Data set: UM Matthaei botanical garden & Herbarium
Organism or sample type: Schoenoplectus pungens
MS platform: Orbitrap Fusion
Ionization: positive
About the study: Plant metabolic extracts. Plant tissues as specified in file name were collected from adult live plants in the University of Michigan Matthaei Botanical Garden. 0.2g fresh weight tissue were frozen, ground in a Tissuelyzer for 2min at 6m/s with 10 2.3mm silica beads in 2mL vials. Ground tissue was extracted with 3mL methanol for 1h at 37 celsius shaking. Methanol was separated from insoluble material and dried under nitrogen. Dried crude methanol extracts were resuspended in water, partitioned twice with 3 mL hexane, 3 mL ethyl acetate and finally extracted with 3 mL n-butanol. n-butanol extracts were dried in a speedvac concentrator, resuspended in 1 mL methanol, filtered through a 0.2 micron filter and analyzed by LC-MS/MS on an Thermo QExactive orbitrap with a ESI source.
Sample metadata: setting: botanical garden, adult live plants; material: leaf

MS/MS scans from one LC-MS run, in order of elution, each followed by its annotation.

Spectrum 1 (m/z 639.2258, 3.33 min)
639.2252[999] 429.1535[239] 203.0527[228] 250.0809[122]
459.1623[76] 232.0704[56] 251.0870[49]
Likely formula C28H40O15 ([M+Na]+, ion C28H40NaO15+).
Fragment ions: m/z 203.0527 C6H12NaO6+ | m/z 232.0704 C11H13NaO4+• | m/z 250.0809 C11H15NaO5+• | m/z 429.1535 C21H26NaO8+ | m/z 459.1623 C22H28NaO9+ | m/z 639.2252 precursor
Possible structures for C28H40O15 [M+Na]+ (probability): COc1cc(C(OC2OC(CO)C(O)C(O)C2O)C(CO)Oc2c(OC)cc(CC(O)CO)cc2OC)cc(OC)c1O (in silico): 14% | COc1cc(C(OC2OC(CO)C(O)C(O)C2O)C(CO)Oc2c(OC)cc(C(O)CCO)cc2OC)cc(OC)c1O (in silico): 3% | COc1cc(C(O)C(COC2OC(CO)C(O)C(O)C2O)Oc2c(OC)cc(CC(O)CO)cc2OC)cc(OC)c1O (in silico): 3% | none of these: 80%

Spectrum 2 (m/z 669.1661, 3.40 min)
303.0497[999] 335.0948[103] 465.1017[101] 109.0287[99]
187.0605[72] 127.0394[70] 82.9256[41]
Likely formula C29H32O18 ([M+H]+, ion C29H33O18+). Likely class: Flavonoids.
Fragment ions: m/z 109.0287 C6H5O2+ | m/z 127.0394 C6H7O3+ | m/z 187.0605 C8H11O5+ | m/z 303.0497 C15H11O7+ | m/z 465.1017 C21H21O12+

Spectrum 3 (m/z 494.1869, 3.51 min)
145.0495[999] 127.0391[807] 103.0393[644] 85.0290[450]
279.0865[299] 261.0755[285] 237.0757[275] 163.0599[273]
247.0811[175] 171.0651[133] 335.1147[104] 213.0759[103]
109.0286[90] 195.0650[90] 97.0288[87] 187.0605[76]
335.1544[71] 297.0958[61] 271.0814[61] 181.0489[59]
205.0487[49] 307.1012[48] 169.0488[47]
Likely formula C20H28O13 ([M+NH4]+, ion C20H32NO13+). Likely class: Saccharolipids.
Fragment ions: m/z 85.0290 C4H5O2+ | m/z 97.0288 C5H5O2+ | m/z 103.0393 C4H7O3+ | m/z 109.0286 C6H5O2+ | m/z 127.0391 C6H7O3+ | m/z 145.0495 C6H9O4+ | m/z 163.0599 C6H11O5+ | m/z 169.0488 C8H9O4+ | m/z 171.0651 C8H11O4+ | m/z 181.0489 C9H9O4+ | m/z 187.0605 C8H11O5+ | m/z 195.0650 C10H11O4+ | m/z 205.0487 C11H9O4+ | m/z 213.0759 C10H13O5+ | m/z 237.0757 C12H13O5+ | m/z 247.0811 C10H15O7+ | m/z 261.0755 C14H13O5+ | m/z 271.0814 C12H15O7+ | m/z 297.0958 C14H17O7+ | m/z 307.1012 C12H19O9+

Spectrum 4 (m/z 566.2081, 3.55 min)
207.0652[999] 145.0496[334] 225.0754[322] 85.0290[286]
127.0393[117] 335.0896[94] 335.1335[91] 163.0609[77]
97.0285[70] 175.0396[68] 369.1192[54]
Likely formula C23H32O15 ([M+NH4]+, ion C23H36NO15+). Likely class: Organooxygen compounds.
Fragment ions: m/z 85.0290 C4H5O2+ | m/z 97.0285 C5H5O2+ | m/z 127.0393 C6H7O3+ | m/z 145.0496 C6H9O4+ | m/z 163.0609 C6H11O5+ | m/z 175.0396 C10H7O3+ | m/z 207.0652 C11H11O4+ | m/z 225.0754 C11H13O5+ | m/z 335.1335 C14H23O9+ | m/z 369.1192 C17H21O9+
Possible structures for C23H32O15 [M+NH4]+ (probability): COc1cc(C=CC(=O)O)cc(OC)c1OC1OC(COC2OC(CO)C(O)C(O)C2O)C(O)C(O)C1O (in silico): 15% | COc1cc(C=CC(=O)O)cc(OC)c1OC1OC(CO)C(O)C(O)C1OC1OC(CO)C(O)C(O)C1O (in silico): 3% | none of these: 82%

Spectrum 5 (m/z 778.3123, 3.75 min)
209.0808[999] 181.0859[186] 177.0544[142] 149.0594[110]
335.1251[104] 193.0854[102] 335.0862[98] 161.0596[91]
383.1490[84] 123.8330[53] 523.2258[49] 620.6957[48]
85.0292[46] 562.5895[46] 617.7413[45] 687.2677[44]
Likely formula C34H48O19 ([M+NH4]+, ion C34H52NO19+).
Fragment ions: m/z 85.0292 C4H5O2+ | m/z 149.0594 C9H9O2+ | m/z 161.0596 C10H9O2+ | m/z 177.0544 C10H9O3+ | m/z 181.0859 C10H13O3+ | m/z 193.0854 C11H13O3+ | m/z 209.0808 C11H13O4+ | m/z 383.1490 C22H23O6+ | m/z 687.2677 C28H47O19+ loss of C6H5N

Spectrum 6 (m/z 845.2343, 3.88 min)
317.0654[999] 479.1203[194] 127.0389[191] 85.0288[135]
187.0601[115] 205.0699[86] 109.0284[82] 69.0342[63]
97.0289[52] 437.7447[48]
Likely formula C36H44O23 ([M+H]+, ion C36H45O23+). Likely class: Flavonoids.
Fragment ions: m/z 69.0342 C4H5O+ | m/z 85.0288 C4H5O2+ | m/z 97.0289 C5H5O2+ | m/z 109.0284 C6H5O2+ | m/z 127.0389 C6H7O3+ | m/z 187.0601 C8H11O5+ | m/z 205.0699 C8H13O6+ | m/z 317.0654 C16H13O7+ | m/z 479.1203 C22H23O12+
Possible structures for C36H44O23 [M+H]+ (probability): COc1cc(-c2oc3cc(OC4OC(CO)C(O)C(O)C4O)cc(O)c3c(=O)c2OC2OC(CO)C(O)C(O)C2OC2OC(COC(C)=O)C(O)C(O)C2O)ccc1O (in silico): 10% | COc1cc(-c2oc3cc(OC4OC(CO)C(O)C(O)C4O)cc(O)c3c(=O)c2OC2OC(COC(C)=O)C(O)C(O)C2OC2OC(CO)C(O)C(O)C2O)ccc1O (in silico): 6% | none of these: 84%

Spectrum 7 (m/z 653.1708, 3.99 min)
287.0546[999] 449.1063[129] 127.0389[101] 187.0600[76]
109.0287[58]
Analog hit: kaempferol-3-O-hexoxyl-hexoside | O=c1c(OC2OC(COC3OC(CO)C(O)C(O)C3O)C(O)C(O)C2O)c(-c2ccc(O)cc2)oc2cc(O)cc(O)c12 | [M+H]+ | delta +42.0106 | +C2H2O. Ion C29H33O17+, neutral C29H32O17. Treat the relationship as a lead only.
Fragment ions: m/z 109.0287 C6H5O2+ | m/z 127.0389 C6H7O3+ | m/z 187.0600 C8H11O5+ | m/z 287.0546 C15H11O6+ | m/z 449.1063 C21H21O11+

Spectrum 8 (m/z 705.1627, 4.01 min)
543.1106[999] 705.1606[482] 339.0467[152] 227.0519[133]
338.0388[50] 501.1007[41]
Ion formula C30H34NaO18+; adduct and structure open.
Fragment ions: m/z 227.0519 C8H12NaO6+ | m/z 339.0467 C16H12NaO7+ | m/z 543.1106 C24H24NaO13+ | m/z 705.1606 precursor
